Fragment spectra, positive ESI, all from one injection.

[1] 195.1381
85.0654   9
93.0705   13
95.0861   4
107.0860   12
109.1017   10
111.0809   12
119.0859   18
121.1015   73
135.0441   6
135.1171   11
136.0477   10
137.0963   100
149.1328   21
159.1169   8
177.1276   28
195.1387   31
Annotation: Composition C12H19O2+; not identified further. tR 4.3 min.
Peaks:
- 195.1387: precursor
- 177.1276: C12H17O+ loss of H2O
- 159.1169: C12H15+ loss of 2 H2O
- 149.1328: C11H17+ loss of CH2O2
- 137.0963: C9H13O+ loss of C3H6O
- 135.1171: C10H15+ loss of C2H4O2
- 121.1015: C9H13+ loss of C3H6O2
- 119.0859: C9H11+ loss of C3H8O2
- 111.0809: C7H11O+ loss of C5H8O
- 109.1017: C8H13+ loss of C4H6O2
- 107.0860: C8H11+ loss of C4H8O2
- 95.0861: C7H11+
- 93.0705: C7H9+
- 85.0654: C5H9O+

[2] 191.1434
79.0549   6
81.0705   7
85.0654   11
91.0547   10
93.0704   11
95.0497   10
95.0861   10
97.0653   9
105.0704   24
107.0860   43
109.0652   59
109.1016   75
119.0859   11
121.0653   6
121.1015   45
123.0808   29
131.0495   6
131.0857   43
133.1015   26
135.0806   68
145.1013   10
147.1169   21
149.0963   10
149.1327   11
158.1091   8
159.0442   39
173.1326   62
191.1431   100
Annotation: Composition C13H19O+; not identified further. tR 4.1 min.
Peaks:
- 191.1431: precursor
- 173.1326: C13H17+ loss of H2O
- 158.1091: C12H14+•
- 149.1327: C11H17+ loss of C2H2O
- 149.0963: C10H13O+ loss of C3H6
- 147.1169: C11H15+ loss of C2H4O
- 145.1013: C11H13+ loss of C2H6O
- 135.0806: C9H11O+ loss of C4H8
- 133.1015: C10H13+ loss of C3H6O
- 131.0857: C10H11+ loss of C3H8O
- 123.0808: C8H11O+ loss of C5H8
- 121.1015: C9H13+ loss of C4H6O
- 121.0653: C8H9O+ loss of C5H10
- 119.0859: C9H11+ loss of C4H8O
- 109.1016: C8H13+ loss of C5H6O
- 109.0652: C7H9O+ loss of C6H10
- 107.0860: C8H11+ loss of C5H8O
- 105.0704: C8H9+ loss of C5H10O
- 97.0653: C6H9O+ loss of C7H10
- 95.0861: C7H11+ loss of C6H8O
- 95.0497: C6H7O+ loss of C7H12
- 93.0704: C7H9+ loss of C6H10O
- 91.0547: C7H7+
- 85.0654: C5H9O+
- 81.0705: C6H9+
- 79.0549: C6H7+

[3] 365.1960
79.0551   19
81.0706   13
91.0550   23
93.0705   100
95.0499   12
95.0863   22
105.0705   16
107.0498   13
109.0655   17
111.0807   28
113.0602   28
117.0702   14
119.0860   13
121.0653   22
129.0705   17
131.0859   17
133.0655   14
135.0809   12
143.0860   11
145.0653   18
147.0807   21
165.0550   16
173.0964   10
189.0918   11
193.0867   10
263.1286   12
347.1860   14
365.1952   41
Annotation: Composition C20H29O6+; not identified further. tR 3.9 min.
Peaks:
- 365.1952: precursor
- 347.1860: C20H27O5+ loss of H2O
- 263.1286: C15H19O4+
- 193.0867: C11H13O3+
- 189.0918: C12H13O2+
- 173.0964: C12H13O+
- 165.0550: C9H9O3+
- 147.0807: C10H11O+
- 145.0653: C10H9O+
- 143.0860: C11H11+
- 135.0809: C9H11O+
- 133.0655: C9H9O+
- 131.0859: C10H11+
- 129.0705: C10H9+
- 121.0653: C8H9O+
- 119.0860: C9H11+
- 117.0702: C9H9+
- 113.0602: C6H9O2+
- 111.0807: C7H11O+
- 109.0655: C7H9O+
- 107.0498: C7H7O+
- 105.0705: C8H9+
- 95.0863: C7H11+
- 95.0499: C6H7O+
- 93.0705: C7H9+
- 91.0550: C7H7+
- 81.0706: C6H9+
- 79.0551: C6H7+

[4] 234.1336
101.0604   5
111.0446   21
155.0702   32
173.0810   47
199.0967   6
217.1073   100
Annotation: Composition C10H20NO5+; not identified further. tR 3.5 min.
Peaks:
- 217.1073: C10H17O5+ loss of NH3
- 199.0967: C10H15O4+ loss of H2O + NH3
- 173.0810: C8H13O4+ loss of C2H7NO
- 155.0702: C8H11O3+ loss of C2H9NO2
- 111.0446: C6H7O2+
- 101.0604: C5H9O2+

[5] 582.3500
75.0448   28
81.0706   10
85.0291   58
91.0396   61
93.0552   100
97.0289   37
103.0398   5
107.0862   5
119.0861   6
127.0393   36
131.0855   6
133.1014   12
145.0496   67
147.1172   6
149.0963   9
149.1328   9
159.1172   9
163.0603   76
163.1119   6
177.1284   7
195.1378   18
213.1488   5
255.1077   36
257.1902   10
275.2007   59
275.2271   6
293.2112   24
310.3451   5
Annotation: Likely formula C27H48O12 ([M+NH4]+, ion C27H52NO12+). tR 3.8 min.
Peaks:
- 293.2112: C18H29O3+
- 275.2007: C18H27O2+
- 257.1902: C18H25O+
- 255.1077: C9H19O8+
- 213.1488: C12H21O3+
- 195.1378: C12H19O2+
- 177.1284: C12H17O+
- 163.1119: C11H15O+
- 163.0603: C6H11O5+
- 159.1172: C12H15+
- 149.1328: C11H17+
- 149.0963: C10H13O+
- 147.1172: C11H15+
- 145.0496: C6H9O4+
- 133.1014: C10H13+
- 131.0855: C10H11+
- 127.0393: C6H7O3+
- 119.0861: C9H11+
- 107.0862: C8H11+
- 103.0398: C4H7O3+
- 97.0289: C5H5O2+
- 93.0552: C3H9O3+
- 91.0396: C3H7O3+
- 85.0291: C4H5O2+
- 81.0706: C6H9+
- 75.0448: C3H7O2+

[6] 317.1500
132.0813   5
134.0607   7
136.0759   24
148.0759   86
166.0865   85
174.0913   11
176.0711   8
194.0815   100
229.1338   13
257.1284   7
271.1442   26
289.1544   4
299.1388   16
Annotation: Composition C17H21N2O4+; not identified further. tR 3.8 min.
Peaks:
- 299.1388: C17H19N2O3+ loss of H2O
- 289.1544: C16H21N2O3+ loss of CO
- 271.1442: C16H19N2O2+ loss of CH2O2
- 257.1284: C15H17N2O2+ loss of C2H4O2
- 229.1338: C14H17N2O+ loss of C3H4O3
- 194.0815: C10H12NO3+
- 176.0711: C10H10NO2+
- 174.0913: C11H12NO+
- 166.0865: C9H12NO2+
- 148.0759: C9H10NO+
- 136.0759: C8H10NO+
- 134.0607: C8H8NO+
- 132.0813: C9H10N+

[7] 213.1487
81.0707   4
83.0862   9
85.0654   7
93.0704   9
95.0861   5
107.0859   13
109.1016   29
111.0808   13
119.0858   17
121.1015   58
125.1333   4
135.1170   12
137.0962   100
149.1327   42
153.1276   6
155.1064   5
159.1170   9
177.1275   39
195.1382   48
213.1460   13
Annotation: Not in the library, but it fragments like Loliolide (CC1(C)CC(O)CC2(C)OC(=O)C=C12) offset by +16.0313 = +CH4. Likely C12H20O3, observed as [M+H]+. The scaffold is a hypothesis. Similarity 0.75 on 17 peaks. tR 4.3 min.
Peaks:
- 195.1382: C12H19O2+ loss of H2O
- 177.1275: C12H17O+ loss of 2 H2O
- 159.1170: C12H15+ loss of 3 H2O
- 153.1276: C10H17O+ loss of C2H4O2
- 149.1327: C11H17+ loss of CH2O2 + H2O
- 137.0962: C9H13O+ loss of C3H8O2
- 135.1170: C10H15+ loss of C2H6O3
- 125.1333: C9H17+ loss of C3H4O3
- 121.1015: C9H13+ loss of C3H8O3
- 119.0858: C9H11+ loss of C3H10O3
- 111.0808: C7H11O+
- 109.1016: C8H13+
- 107.0859: C8H11+
- 95.0861: C7H11+
- 93.0704: C7H9+
- 81.0707: C6H9+

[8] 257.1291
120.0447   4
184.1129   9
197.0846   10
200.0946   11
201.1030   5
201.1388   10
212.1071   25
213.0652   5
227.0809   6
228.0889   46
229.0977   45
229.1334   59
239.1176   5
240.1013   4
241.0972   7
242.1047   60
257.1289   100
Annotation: Composition C15H17N2O2+; not identified further. tR 4.4 min.
Peaks:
- 257.1289: precursor
- 242.1047: C14H14N2O2+•
- 241.0972: C14H13N2O2+ loss of CH4
- 239.1176: C15H15N2O+ loss of H2O
- 229.1334: C14H17N2O+ loss of CO
- 229.0977: C13H13N2O2+ loss of C2H4
- 212.1071: C14H14NO+ loss of CH3NO
- 201.1388: C13H17N2+ loss of C2O2
- 201.1030: C12H13N2O+ loss of C3H4O
- 200.0946: C12H12N2O+•
- 197.0846: C13H11NO+•
- 184.1129: C13H14N+ loss of C2H3NO2
- 120.0447: C7H6NO+

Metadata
Species: Stachytarpheta cayennensis
MS platform: Q Exactive
Sample: material: plant; method: C18 reverse phase, positive mode, Q Exactive; latitude and longitude as deposited: 21.64 N, 158.07 W; extract: methanol-water (4:1)
Data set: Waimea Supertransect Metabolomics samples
